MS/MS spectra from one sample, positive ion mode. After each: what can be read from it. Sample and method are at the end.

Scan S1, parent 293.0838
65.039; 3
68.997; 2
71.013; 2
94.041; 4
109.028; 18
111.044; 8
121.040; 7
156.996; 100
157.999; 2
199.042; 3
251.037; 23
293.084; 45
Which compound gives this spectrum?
[M+H]+ of C15H16O4S: 4-((4-Isopropoxyphenyl)sulfonyl)phenol, CC(C)Oc1ccc(S(=O)(=O)c2ccc(O)cc2)cc1. Retention time: 299 s.
Chance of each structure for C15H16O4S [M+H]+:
- 4-((4-Isopropoxyphenyl)sulfonyl)phenol, CC(C)Oc1ccc(S(=O)(=O)c2ccc(O)cc2)cc1, p=91%
- other, p=9%
Annotated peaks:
- 293.084: precursor
- 251.037: C12H11O4S+
- 156.996: C6H5O3S+ from *S(=O)(=O)c1ccc(O)cc1
- 111.044: C6H7O2+
- 109.028: C6H5O2+

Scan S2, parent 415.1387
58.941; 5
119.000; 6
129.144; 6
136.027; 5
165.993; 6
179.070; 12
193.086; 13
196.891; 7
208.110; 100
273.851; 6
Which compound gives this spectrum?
Unknown. Retention time: 305 s.

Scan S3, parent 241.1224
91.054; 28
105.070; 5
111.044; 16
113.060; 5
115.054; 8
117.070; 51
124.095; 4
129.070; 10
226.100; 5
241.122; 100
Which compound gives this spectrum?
The ion is C16H17O2+. Retention time: 391 s.
Annotated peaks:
- 241.122: precursor
- 129.070: C10H9+
- 117.070: C9H9+
- 115.054: C9H7+
- 113.060: C6H9O2+
- 111.044: C6H7O2+
- 105.070: C8H9+
- 91.054: C7H7+

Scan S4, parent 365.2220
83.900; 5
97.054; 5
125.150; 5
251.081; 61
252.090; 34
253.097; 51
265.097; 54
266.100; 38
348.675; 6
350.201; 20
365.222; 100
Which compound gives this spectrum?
Ion C23H29N2O2+, likely [M+H]+ of C23H28N2O2; structure open. Retention time: 506 s.
Chance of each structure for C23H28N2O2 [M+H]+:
- 1-(methylamino)-4-(octylamino)anthracene-9,10-dione, CCCCCCCCNc1ccc(NC)c2c1C(=O)c1ccccc1C2=O, p=47%
- 1-(2-ethylhexylamino)-4-(methylamino)anthracene-9,10-dione, CCCCC(CC)CNc1ccc(NC)c2c1C(=O)c1ccccc1C2=O, p=18%
- other, p=35%
Annotated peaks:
- 365.222: precursor
- 265.097: C16H13N2O2+
- 253.097: C15H13N2O2+
- 252.090: C15H12N2O2+•
- 251.081: C15H11N2O2+

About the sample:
Species: Mus musculus
Mass spectrometer: Q Exactive
Study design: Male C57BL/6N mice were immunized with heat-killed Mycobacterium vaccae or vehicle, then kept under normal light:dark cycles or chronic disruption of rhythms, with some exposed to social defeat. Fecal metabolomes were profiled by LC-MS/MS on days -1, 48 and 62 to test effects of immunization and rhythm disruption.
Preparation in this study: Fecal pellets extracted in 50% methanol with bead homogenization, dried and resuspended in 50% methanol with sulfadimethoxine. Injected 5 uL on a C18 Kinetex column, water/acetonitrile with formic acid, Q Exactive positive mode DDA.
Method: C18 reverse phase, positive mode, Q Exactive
Latitude and longitude as deposited: 40.10 N, 107.25 W
Setting: normal light:dark cycle
Material: feces
Time: day -1
Treatment: vehicle (borate-buffered saline)
Social defeat: SD
Strain: C57BL/6N
Data set: ONR Primary - Stool
Accession: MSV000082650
